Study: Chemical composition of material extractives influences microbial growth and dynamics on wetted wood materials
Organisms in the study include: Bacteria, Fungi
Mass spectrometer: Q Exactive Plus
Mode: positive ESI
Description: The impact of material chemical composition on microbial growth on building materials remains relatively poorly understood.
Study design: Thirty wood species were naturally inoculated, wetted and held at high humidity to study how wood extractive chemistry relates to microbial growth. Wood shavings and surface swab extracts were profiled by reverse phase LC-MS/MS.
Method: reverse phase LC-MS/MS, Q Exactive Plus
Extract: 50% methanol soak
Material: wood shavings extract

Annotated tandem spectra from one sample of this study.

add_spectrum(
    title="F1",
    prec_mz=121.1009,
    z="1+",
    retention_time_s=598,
    peak_list={79.0210: 4514, 79.0540: (3193, "C6H7+ (C3H6 lost)"), 91.0539: (2944, "C7H7+ (C2H6 lost)"), 93.0695: (9999, "C7H9+ (C2H4 lost)"), 121.1008: (4411, "C9H13+ (precursor)")}
)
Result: Ion formula C9H13+; adduct and structure open. Confidence 1.00.
Candidates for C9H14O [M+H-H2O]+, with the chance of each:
0.06 5-prop-1-en-2-ylcyclohex-2-en-1-ol, C=C(C)C1CC=CC(O)C1
0.06 2-methylocta-3,5,7-trien-2-ol, C=CC=CC=CC(C)(C)O
0.88 something else

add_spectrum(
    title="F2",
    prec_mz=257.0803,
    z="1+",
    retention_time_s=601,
    peak_list={107.0491: (456, "C7H7O+ (C8H6O3 lost)"), 137.0232: (8002, "C7H5O3+ (C8H8O lost)"), 147.0439: (4563, "C9H7O2+ (C6H6O2 lost)"), 163.0386: (536, "C9H7O3+ (C6H6O lost)"), 163.0745: 409, 211.0751: (1505, "C14H11O2+ (CH2O2 lost)"), 229.0859: (1599, "C14H13O3+ (CO lost)"), 239.0701: (1452, "C15H11O3+ (H2O lost)"), 242.0570: 580, 257.0804: (9999, "C15H13O4+ (precursor)")}
)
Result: Ion formula C15H13O4+; adduct and structure open. Confidence 0.99.

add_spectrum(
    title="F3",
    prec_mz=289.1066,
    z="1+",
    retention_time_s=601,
    peak_list={107.0490: (2937, "C7H7O+ (C9H10O4 lost)"), 123.0438: (1457, "C7H7O2+ (C9H10O3 lost)"), 135.0438: (9999, "C8H7O2+ (C8H10O3 lost)"), 140.0465: 792, 153.0544: (2401, "C8H9O3+ (C8H8O2 lost)"), 154.0577: 1380, 163.0386: (942, "C9H7O3+ (C7H10O2 lost)"), 211.0749: (693, "C14H11O2+ (C2H6O3 lost)"), 229.0856: (2539, "C14H13O3+ (C2H4O2 lost)"), 257.0804: (2005, "C15H13O4+ (CH4O lost)")}
)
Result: Ion formula C16H17O5+; adduct and structure open. Confidence 0.99.

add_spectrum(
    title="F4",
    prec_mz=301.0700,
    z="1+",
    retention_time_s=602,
    peak_list={137.0229: (303, "C7H5O3+ (C9H8O3 lost)"), 139.0389: (520, "C7H7O3+ (C9H6O3 lost)"), 151.0390: (707, "C8H7O3+ (C8H6O3 lost)"), 163.0387: (268, "C9H7O3+ (C7H6O3 lost)"), 245.0802: (586, "C14H13O4+ (C2O2 lost)"), 269.0444: (339, "C15H9O5+ (CH4O lost)"), 269.0808: 322, 283.0594: (335, "C16H11O5+ (H2O lost)"), 286.0469: (1219, "C15H10O6+•"), 301.0702: (9999, "C16H13O6+ (precursor)")}
)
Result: Ion formula C16H13O6+; adduct and structure open. Confidence 1.00.

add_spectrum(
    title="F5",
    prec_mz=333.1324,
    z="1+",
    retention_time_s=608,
    peak_list={79.0541: (664, "C6H7+"), 107.0490: (3159, "C7H7O+"), 153.0545: (9999, "C8H9O3+ (C10H12O3 lost)"), 154.0580: 451, 161.0595: (505, "C10H9O2+ (C8H12O4 lost)"), 167.0701: (6957, "C9H11O3+ (C9H10O3 lost)"), 179.0701: (554, "C10H11O3+ (C8H10O3 lost)")}
)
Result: Ion formula C18H21O6+; adduct and structure open. Likely class: Isoflavonoids. Confidence 0.93.

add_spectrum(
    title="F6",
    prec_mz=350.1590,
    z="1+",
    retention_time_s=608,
    peak_list={107.0490: (1922, "C7H7O+"), 153.0545: (9999, "C8H9O3+ (C10H15NO3 lost)"), 154.0577: 505, 167.0701: (9184, "C9H11O3+ (C9H13NO3 lost)"), 168.0735: 483, 179.0699: (547, "C10H11O3+ (C8H13NO3 lost)")}
)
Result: Ion formula C18H24NO6+; adduct and structure open. Confidence 1.00.

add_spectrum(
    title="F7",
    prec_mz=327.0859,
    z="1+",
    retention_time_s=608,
    peak_list={75.0260: 2016, 91.0541: (1887, "C7H7+"), 98.9841: 1207, 105.0699: (1765, "C8H9+"), 235.0746: (995, "C16H11O2+ (C2H4O4 lost)"), 239.0700: (9999, "C15H11O3+ (C3H4O3 lost)"), 240.0734: 880, 267.0648: (8695, "C16H11O4+ (C2H4O2 lost)"), 268.0682: 947, 295.0601: (2585, "C17H11O5+ (CH4O lost)")}
)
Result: C18H15O6+; most likely C18H14O6 as [M+H]+. No structure assigned. Confidence 0.84.

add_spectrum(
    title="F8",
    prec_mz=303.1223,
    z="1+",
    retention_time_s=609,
    peak_list={121.0647: (9999, "C8H9O+ (C9H10O4 lost)"), 133.0647: (1996, "C9H9O+ (C8H10O4 lost)"), 135.0440: (929, "C8H7O2+ (C9H12O3 lost)"), 137.0596: (598, "C8H9O2+ (C9H10O3 lost)"), 147.0803: (1075, "C10H11O+ (C7H8O4 lost)"), 151.0389: (2207, "C8H7O3+ (C9H12O2 lost)"), 153.0546: (766, "C8H9O3+ (C9H10O2 lost)"), 161.0596: (2064, "C10H9O2+ (C7H10O3 lost)"), 163.0388: (1570, "C9H7O3+ (C8H12O2 lost)"), 257.1171: (1177, "C16H17O3+ (CH2O2 lost)")}
)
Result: Ion formula C17H19O5+; adduct and structure open. Confidence 1.00.

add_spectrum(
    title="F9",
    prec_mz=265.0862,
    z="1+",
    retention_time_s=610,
    peak_list={79.0542: (6293, "C6H7+ (C11H6O3 lost)"), 91.0540: (3720, "C7H7+ (C10H6O3 lost)"), 103.0541: (9174, "C8H7+ (C9H6O3 lost)"), 107.0490: (9999, "C7H7O+ (C10H6O2 lost)"), 159.0440: (5224, "C10H7O2+ (C7H6O lost)"), 177.0909: 3423, 205.1943: 3203, 209.0958: (4785, "C15H13O+ (C2O2 lost)"), 237.0908: (3698, "C16H13O2+ (CO lost)"), 265.0857: (3498, "C17H13O3+ (precursor)")}
)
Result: Ion formula probably C17H13O3+. Confidence 0.84.

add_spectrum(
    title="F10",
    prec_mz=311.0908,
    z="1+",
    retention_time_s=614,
    peak_list={81.0695: (1016, "C6H9+"), 91.0542: (6078, "C7H7+"), 137.0596: (9999, "C8H9O2+ (C10H6O3 lost)"), 161.0602: (1359, "C10H9O2+ (C8H6O3 lost)"), 177.0549: (3083, "C10H9O3+ (C8H6O2 lost)"), 191.0340: (1134, "C10H7O4+ (C8H8O lost)"), 209.0964: (1363, "C15H13O+ (C3H2O4 lost)"), 237.0910: (6201, "C16H13O2+ (C2H2O3 lost)"), 265.0854: (9530, "C17H13O3+ (CH2O2 lost)"), 293.0816: (1753, "C18H13O4+ (H2O lost)")}
)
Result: Ion formula C18H15O5+; adduct and structure open. Confidence 0.99.

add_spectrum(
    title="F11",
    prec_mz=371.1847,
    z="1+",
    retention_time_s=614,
    peak_list={73.0464: 814, 91.0540: (777, "C7H7+"), 101.0596: (1032, "C5H9O2+"), 111.0440: (749, "C6H7O2+"), 137.0596: (978, "C8H9O2+"), 149.0233: (908, "C8H5O3+"), 193.0495: (9999, "C10H9O4+ (C12H18O lost)"), 201.0554: (659, "C12H9O3+ (C10H18O2 lost)"), 297.1120: (934, "C18H17O4+ (C4H10O lost)"), 371.1843: (4816, "C22H27O5+ (precursor)")}
)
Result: Ion formula C22H27O5+; adduct and structure open. Confidence 0.95.

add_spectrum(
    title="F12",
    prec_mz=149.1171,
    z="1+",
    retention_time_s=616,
    peak_list={59.0493: (5571, "C3H7O+ (C4H10O2 lost)"), 73.0647: (9999, "C4H9O+ (C3H8O2 lost)"), 74.0678: 431, 81.0696: (464, "C6H9+ (CH8O3 lost)"), 93.0698: 1235, 105.0333: 705, 107.0854: 825, 121.0284: 712, 121.1009: 510}
)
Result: C7H17O3+; most likely C7H16O3 as [M+H]+. No structure assigned. Confidence 0.94.

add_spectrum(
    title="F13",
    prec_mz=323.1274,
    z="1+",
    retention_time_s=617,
    peak_list={105.0331: (108, "C7H5O+"), 137.0228: (309, "C7H5O3+ (C13H14O lost)"), 215.0692: (115, "C13H11O3+ (C7H8O lost)"), 251.0697: (2700, "C16H11O3+ (C4H8O lost)"), 252.0739: 243, 305.1164: (1337, "C20H17O3+ (H2O lost)"), 323.1270: (9999, "C20H19O4+ (precursor)")}
)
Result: Ion formula C20H19O4+; adduct and structure open. Confidence 0.99.

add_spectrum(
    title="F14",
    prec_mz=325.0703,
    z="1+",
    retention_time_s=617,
    peak_list={135.0439: (1717, "C8H7O2+ (C10H6O4 lost)"), 203.0699: 969, 221.0599: (618, "C15H9O2+ (C3H4O4 lost)"), 249.0545: (759, "C16H9O3+ (C2H4O3 lost)"), 251.0700: (9999, "C16H11O3+ (C2H2O3 lost)"), 252.0736: 985, 277.0500: (651, "C17H9O4+ (CH4O2 lost)"), 279.0648: (6313, "C17H11O4+ (CH2O2 lost)"), 280.0686: 653, 307.0597: (3515, "C18H11O5+ (H2O lost)")}
)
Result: Ion formula C18H13O6+; adduct and structure open. Confidence 1.00.

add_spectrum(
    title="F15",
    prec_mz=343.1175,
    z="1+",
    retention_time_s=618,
    peak_list={75.0260: 7983, 91.0541: (4938, "C7H7+"), 175.0387: (1910, "C10H7O3+ (C9H12O3 lost)"), 196.0728: (1914, "C10H12O4+•"), 223.0750: (9999, "C15H11O2+ (C4H8O4 lost)"), 251.0701: (8466, "C16H11O3+ (C3H8O3 lost)"), 252.0613: 3257, 279.0649: (8393, "C17H11O4+ (C2H8O2 lost)"), 280.0683: 3008, 307.0604: 2795}
)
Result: C19H19O6+; most likely C19H18O6 as [M+H]+. No structure assigned. Confidence 0.92.

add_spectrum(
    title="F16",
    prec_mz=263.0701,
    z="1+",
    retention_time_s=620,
    peak_list={179.0852: (821, "C14H11+ (C3O3 lost)"), 191.0851: (452, "C15H11+ (C2O3 lost)"), 203.1791: 215, 207.0803: (4055, "C15H11O+ (C2O2 lost)"), 208.0838: 365, 219.0801: (182, "C16H11O+ (CO2 lost)"), 235.0751: (1299, "C16H11O2+ (CO lost)"), 263.0699: (9999, "C17H11O3+ (precursor)")}
)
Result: Ion formula C17H11O3+; adduct and structure open. Confidence 0.99.

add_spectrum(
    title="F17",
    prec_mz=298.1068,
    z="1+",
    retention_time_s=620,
    peak_list={207.0803: (1859, "C15H11O+ (C2H5NO3 lost)"), 235.0751: (9999, "C16H11O2+ (CH5NO2 lost)"), 236.0784: 1027, 263.0700: (1217, "C17H11O3+ (H2O + NH3 lost)")}
)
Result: Ion formula probably C17H16NO4+. Confidence 0.83.

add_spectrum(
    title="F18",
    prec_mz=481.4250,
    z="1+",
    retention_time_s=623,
    peak_list={81.0698: (493, "C6H9+"), 95.0854: (980, "C7H11+"), 109.1011: (901, "C8H13+"), 121.1011: (897, "C9H13+"), 135.1167: (2252, "C10H15+"), 149.1324: (3176, "C11H17+"), 205.1949: (9999, "C15H25+"), 206.1983: 665}
)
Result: Ion formula C30H57O4+; adduct and structure open. Confidence 1.00.
Candidates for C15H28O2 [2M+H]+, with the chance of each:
0.08 CC(C)(O)C1CCC2(C)CCCC(C)(O)C2C1
0.06 4-[2-(4-hydroxycyclohexyl)propan-2-yl]cyclohexan-1-ol, CC(C)(C1CCC(O)CC1)C1CCC(O)CC1
0.86 something else

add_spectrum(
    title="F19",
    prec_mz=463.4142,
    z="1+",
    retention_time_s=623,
    peak_list={81.0698: (877, "C6H9+"), 95.0855: (1373, "C7H11+"), 107.0854: (418, "C8H11+"), 109.1011: (1251, "C8H13+"), 121.1011: (1738, "C9H13+"), 123.1167: (545, "C9H15+"), 135.1167: (2697, "C10H15+"), 149.1324: (4543, "C11H17+"), 205.1949: (9999, "C15H25+"), 206.1989: 599}
)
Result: Ion formula probably C30H55O3+. Confidence 0.82.

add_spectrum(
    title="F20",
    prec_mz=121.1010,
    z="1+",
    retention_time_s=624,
    peak_list={79.0543: (1723, "C6H7+ (C3H6 lost)"), 91.0542: (2435, "C7H7+ (C2H6 lost)"), 93.0699: (9999, "C7H9+ (C2H4 lost)"), 95.0491: 431, 105.0700: (2499, "C8H9+ (CH4 lost)"), 121.1012: (5043, "C9H13+ (precursor)")}
)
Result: Ion formula C9H13+; adduct and structure open. Confidence 1.00.

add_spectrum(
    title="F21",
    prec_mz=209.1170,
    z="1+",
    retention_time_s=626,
    peak_list={55.0181: (1603, "C3H3O+ (C9H14O2 lost)"), 59.0493: (2715, "C3H7O+ (C9H10O2 lost)"), 84.9594: 2002, 113.9634: 2297, 149.0593: (1754, "C9H9O2+ (C3H8O lost)"), 153.0541: (2196, "C8H9O3+ (C4H8 lost)"), 168.0779: (9999, "C9H12O3+•"), 177.0539: 2971, 191.0696: 2903, 194.0933: (2922, "C11H14O3+•")}
)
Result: C12H17O3+; most likely C12H16O3 as [M+H]+. No structure assigned. Likely class: Phenol ethers. Confidence 0.96.
Candidates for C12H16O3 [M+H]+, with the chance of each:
0.50 Elemicin, C=CCc1cc(OC)c(OC)c(OC)c1
0.27 gamma-Asarone, C=CCc1cc(OC)c(OC)cc1OC
0.23 something else

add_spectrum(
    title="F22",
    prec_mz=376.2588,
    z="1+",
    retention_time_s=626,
    peak_list={89.0597: 801, 91.0541: (817, "C7H7+"), 95.0854: (488, "C7H11+"), 135.1015: (473, "C6H15O3+"), 135.1167: (1705, "C10H15+"), 209.1286: (499, "C11H17N2O2+ (C10H17NO lost)"), 235.0750: 815, 293.1849: (1182, "C16H25N2O3+ (C5H9N lost)"), 302.1859: (1432, "C17H24N3O2+ (C4H10O lost)"), 376.2586: (9999, "C21H34N3O3+ (precursor)")}
)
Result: C21H34N3O3+; most likely C21H33N3O3 as [M+H]+. No structure assigned. Confidence 0.92.
Candidates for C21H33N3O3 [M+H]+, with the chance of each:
0.39 CC(C)(C)C(=O)Nc1cc(NC(=O)C(C)(C)C)cc(NC(=O)C(C)(C)C)c1
0.05 N-[3,5-bis(2-methylbutanoylamino)phenyl]-2-methylbutanamide, CCC(C)C(=O)Nc1cc(NC(=O)C(C)CC)cc(NC(=O)C(C)CC)c1
0.56 something else

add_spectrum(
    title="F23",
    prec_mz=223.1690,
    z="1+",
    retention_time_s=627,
    peak_list={95.0854: (9999, "C7H11+ (C7H12O2 lost)"), 97.9687: 3674, 109.1011: (5395, "C8H13+ (C6H10O2 lost)"), 113.9636: 6479, 135.1166: (4062, "C10H15+ (C4H8O2 lost)"), 141.9585: 7978, 149.0232: 5180, 149.1323: (7978, "C11H17+ (C3H6O2 lost)"), 205.1949: 4572, 223.1690: (3886, "C14H23O2+ (precursor)")}
)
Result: Ion formula C14H23O2+; adduct and structure open. Confidence 0.99.

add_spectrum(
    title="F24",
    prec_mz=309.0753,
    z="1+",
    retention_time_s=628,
    peak_list={135.0438: (9999, "C8H7O2+ (C10H6O3 lost)"), 147.0441: (961, "C9H7O2+ (C9H6O3 lost)"), 149.1326: 1019, 175.0394: (1606, "C10H7O3+ (C8H6O2 lost)"), 263.0695: (503, "C17H11O3+ (CH2O2 lost)"), 291.0651: (1297, "C18H11O4+ (H2O lost)"), 309.0775: (1975, "C18H13O5+ (precursor)")}
)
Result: Ion formula C18H13O5+; adduct and structure open. Confidence 0.99.

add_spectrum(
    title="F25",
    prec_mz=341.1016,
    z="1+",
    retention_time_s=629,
    peak_list={135.0438: (9999, "C8H7O2+"), 159.0439: (2834, "C10H7O2+ (C9H10O4 lost)"), 223.0751: (1166, "C15H11O2+ (C4H6O4 lost)"), 251.0699: (1026, "C16H11O3+ (C3H6O3 lost)"), 253.0853: (875, "C16H13O3+ (C3H4O3 lost)"), 263.0700: (913, "C17H11O3+ (C2H6O3 lost)"), 281.0803: (4028, "C17H13O4+ (C2H4O2 lost)"), 291.0645: (1028, "C18H11O4+ (CH6O2 lost)")}
)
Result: C19H17O6+; most likely C19H16O6 as [M+H]+. No structure assigned. Confidence 0.86.

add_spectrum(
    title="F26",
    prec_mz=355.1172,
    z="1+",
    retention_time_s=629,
    peak_list={91.0540: (2976, "C7H7+"), 103.0751: (7704, "C5H11O2+"), 149.0231: (7880, "C8H5O3+"), 151.0748: (2124, "C9H11O2+"), 161.0958: (5410, "C11H13O+ (C9H6O5 lost)"), 167.0340: (2412, "C8H7O4+ (C12H12O2 lost)"), 249.1846: 5537, 267.1010: (9999, "C17H15O3+ (C3H4O3 lost)"), 295.0958: (7924, "C18H15O4+ (C2H4O2 lost)"), 323.0897: 5361}
)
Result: C20H19O6+; most likely C20H18O6 as [M+H]+. No structure assigned. Confidence 0.84.
Candidates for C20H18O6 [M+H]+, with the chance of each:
0.06 COC1(c2ccc3c(c2O)C=CC(C)(C)O3)Oc2cc(O)ccc2C1=O
0.04 COC1c2ccc3occc3c2OC1(Cc1ccc2c(c1)OCO2)OC
0.90 something else

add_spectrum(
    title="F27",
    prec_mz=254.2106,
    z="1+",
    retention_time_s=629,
    peak_list={95.0854: (4323, "C7H11+ (C8H17NO2 lost)"), 109.1012: (4753, "C8H13+ (C7H15NO2 lost)"), 119.0854: (4858, "C9H11+ (C6H17NO2 lost)"), 121.1010: (9999, "C9H13+ (C6H15NO2 lost)"), 145.1010: 3879, 159.1167: (7319, "C12H15+ (C3H13NO2 lost)"), 161.1324: (7074, "C12H17+ (C3H11NO2 lost)"), 177.1635: (3974, "C13H21+ (C2H7NO2 lost)"), 201.1637: (9862, "C15H21+ (2 H2O + NH3 lost)"), 219.1741: (7182, "C15H23O+ (H2O + NH3 lost)")}
)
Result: Ion formula C15H28NO2+; adduct and structure open. Confidence 1.00.

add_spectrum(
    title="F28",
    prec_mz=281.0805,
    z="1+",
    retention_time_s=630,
    peak_list={131.0489: (1194, "C9H7O+ (C8H6O3 lost)"), 135.0437: (1312, "C8H7O2+ (C9H6O2 lost)"), 149.0232: (1688, "C8H5O3+ (C9H8O lost)"), 150.0264: 1422, 159.0437: (2129, "C10H7O2+ (C7H6O2 lost)"), 207.0801: (9403, "C15H11O+ (C2H2O3 lost)"), 223.0749: (2829, "C15H11O2+ (C2H2O2 lost)"), 235.0749: (9999, "C16H11O2+ (CH2O2 lost)"), 251.0700: (1273, "C16H11O3+ (CH2O lost)"), 263.0699: (1640, "C17H11O3+ (H2O lost)")}
)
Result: Ion formula C17H13O4+; adduct and structure open. Confidence 1.00. Possibly an in-source product of F25.

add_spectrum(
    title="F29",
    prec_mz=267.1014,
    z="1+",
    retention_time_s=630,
    peak_list={91.0541: (2289, "C7H7+ (C10H8O3 lost)"), 103.0539: (419, "C8H7+ (C9H8O3 lost)"), 105.0698: (587, "C8H9+ (C9H6O3 lost)"), 133.0646: (5971, "C9H9O+ (C8H6O2 lost)"), 147.0438: (9999, "C9H7O2+ (C8H8O lost)"), 148.0469: 610}
)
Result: Ion formula C17H15O3+; adduct and structure open. Confidence 0.99. Possibly an in-source product of F26.

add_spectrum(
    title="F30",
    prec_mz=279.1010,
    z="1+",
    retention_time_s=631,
    peak_list={91.0542: (6904, "C7H7+ (C11H8O3 lost)"), 121.0648: (506, "C8H9O+ (C10H6O2 lost)"), 149.0233: (1017, "C8H5O3+ (C10H10 lost)"), 188.0466: 545, 191.0855: (741, "C15H11+ (C3H4O3 lost)"), 219.0803: (9999, "C16H11O+ (C2H4O2 lost)"), 220.0837: 978, 247.0751: (765, "C17H11O2+ (CH4O lost)")}
)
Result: Ion formula C18H15O3+; adduct and structure open. Confidence 0.99.

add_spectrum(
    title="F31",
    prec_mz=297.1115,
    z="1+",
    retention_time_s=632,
    peak_list={91.0541: (5097, "C7H7+"), 103.0541: (2348, "C8H7+ (C10H10O4 lost)"), 131.0490: (2300, "C9H7O+ (C9H10O3 lost)"), 159.0439: (1022, "C10H7O2+ (C8H10O2 lost)"), 209.0959: (3191, "C15H13O+ (C3H4O3 lost)"), 219.0802: (5683, "C16H11O+ (C2H6O3 lost)"), 237.0906: (9999, "C16H13O2+ (C2H4O2 lost)"), 238.0941: 1149, 247.0750: (4345, "C17H11O2+ (CH6O2 lost)"), 265.0856: (628, "C17H13O3+ (CH4O lost)")}
)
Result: C18H17O4+; most likely C18H16O4 as [M+H]+. No structure assigned. Confidence 0.96.

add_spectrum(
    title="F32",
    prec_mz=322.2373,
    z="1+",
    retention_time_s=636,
    peak_list={119.0857: (2196, "C9H11+"), 133.1010: (1629, "C10H13+ (C9H19NO3 lost)"), 135.0440: (9999, "C8H7O2+ (C11H25NO lost)"), 175.1483: (2580, "C13H19+ (C6H13NO3 lost)"), 188.1559: (1267, "C14H20+•"), 189.1637: (3142, "C14H21+ (C5H11NO3 lost)"), 190.1715: (5366, "C14H22+•"), 213.1640: (1316, "C16H21+ (C3H11NO3 lost)"), 263.0701: 2639, 291.0655: 1330}
)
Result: C19H32NO3+; most likely C19H28O3 as [M+NH4]+. No structure assigned. Confidence 0.92.

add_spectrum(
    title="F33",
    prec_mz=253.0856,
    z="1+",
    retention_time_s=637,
    peak_list={109.0283: (2575, "C6H5O2+ (C10H8O lost)"), 109.1012: 3569, 122.0360: (3574, "C7H6O2+•"), 131.0488: (3806, "C9H7O+ (C7H6O2 lost)"), 135.0440: (2580, "C8H7O2+ (C8H6O lost)"), 197.0959: (3227, "C14H13O+ (C2O2 lost)"), 210.0670: (2281, "C14H10O2+•"), 221.0601: (2281, "C15H9O2+ (CH4O lost)"), 225.0906: (8319, "C15H13O2+ (CO lost)"), 253.0853: (9999, "C16H13O3+ (precursor)")}
)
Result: Ion formula C16H13O3+; adduct and structure open. Confidence 0.99.

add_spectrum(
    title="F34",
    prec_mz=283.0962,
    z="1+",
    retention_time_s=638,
    peak_list={91.0542: (9999, "C7H7+ (C10H8O4 lost)"), 103.0542: (6469, "C8H7+ (C9H8O4 lost)"), 131.0491: (3908, "C9H7O+ (C8H8O3 lost)"), 135.0440: (1842, "C8H7O2+ (C9H8O2 lost)"), 159.0442: (999, "C10H7O2+ (C7H8O2 lost)"), 161.0232: (7358, "C9H5O3+ (C8H10O lost)"), 209.0962: (2110, "C15H13O+ (C2H2O3 lost)"), 219.0804: (7309, "C16H11O+ (CH2O2 + H2O lost)"), 237.0910: (4001, "C16H13O2+ (CH2O2 lost)"), 247.0751: (5039, "C17H11O2+ (2 H2O lost)")}
)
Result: Ion formula C17H15O4+; adduct and structure open. Confidence 1.00.

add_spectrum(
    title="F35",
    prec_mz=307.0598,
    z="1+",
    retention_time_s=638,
    peak_list={91.0541: 1971, 103.0541: 820, 219.0802: (1412, "C16H11O+ (C2O4 lost)"), 221.0595: (1177, "C15H9O2+ (C3H2O3 lost)"), 247.0750: 1225, 249.0542: (1114, "C16H9O3+ (C2H2O2 lost)"), 251.0698: (9999, "C16H11O3+ (C2O2 lost)"), 277.0487: (900, "C17H9O4+ (CH2O lost)"), 279.0645: (2737, "C17H11O4+ (CO lost)"), 307.0594: (3496, "C18H11O5+ (precursor)")}
)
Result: Ion formula C18H11O5+; adduct and structure open. Confidence 0.99.

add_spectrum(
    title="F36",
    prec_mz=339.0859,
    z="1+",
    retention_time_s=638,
    peak_list={249.0543: (695, "C16H9O3+ (C3H6O3 lost)"), 251.0698: (9999, "C16H11O3+ (C3H4O3 lost)"), 252.0728: 981, 277.0492: (565, "C17H9O4+ (C2H6O2 lost)"), 279.0647: (8525, "C17H11O4+ (C2H4O2 lost)"), 280.0687: 935, 307.0596: (5253, "C18H11O5+ (CH4O lost)"), 308.0631: 534}
)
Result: C19H15O6+; most likely C19H14O6 as [M+H]+. No structure assigned. Confidence 0.91.
Candidates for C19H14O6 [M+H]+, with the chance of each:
0.15 COC1(Cc2ccc3c(c2)OCO3)Oc2c(ccc3occc23)C1=O
0.03 COC(=O)C(=C1OC(=O)C(c2ccc(O)cc2)=C1O)c1ccccc1
0.82 something else

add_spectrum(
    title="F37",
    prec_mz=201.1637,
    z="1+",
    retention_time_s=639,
    peak_list={81.0698: (4089, "C6H9+ (C9H12 lost)"), 95.0855: (3386, "C7H11+ (C8H10 lost)"), 105.0699: (6005, "C8H9+ (C7H12 lost)"), 109.1012: (2822, "C8H13+ (C7H8 lost)"), 119.0855: (6401, "C9H11+ (C6H10 lost)"), 121.1011: (2617, "C9H13+ (C6H8 lost)"), 133.1012: (3784, "C10H13+ (C5H8 lost)"), 139.1116: 1826, 147.1167: (9999, "C11H15+ (C4H6 lost)"), 161.1326: (2248, "C12H17+ (C3H4 lost)")}
)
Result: Ion formula C15H21+; adduct and structure open. Confidence 1.00.

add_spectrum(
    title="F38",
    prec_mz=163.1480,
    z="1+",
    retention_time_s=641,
    peak_list={57.0701: (528, "C4H9+ (C8H10 lost)"), 79.0541: (2062, "C6H7+ (C6H12 lost)"), 81.0698: (9999, "C6H9+ (C6H10 lost)"), 82.0731: 483, 89.0595: 586, 95.0853: (768, "C7H11+ (C5H8 lost)"), 105.0334: 1042, 107.0854: (9604, "C8H11+ (C4H8 lost)"), 108.0887: 610, 163.1481: (2954, "C12H19+ (precursor)")}
)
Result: Ion formula C12H19+; adduct and structure open. Confidence 1.00.
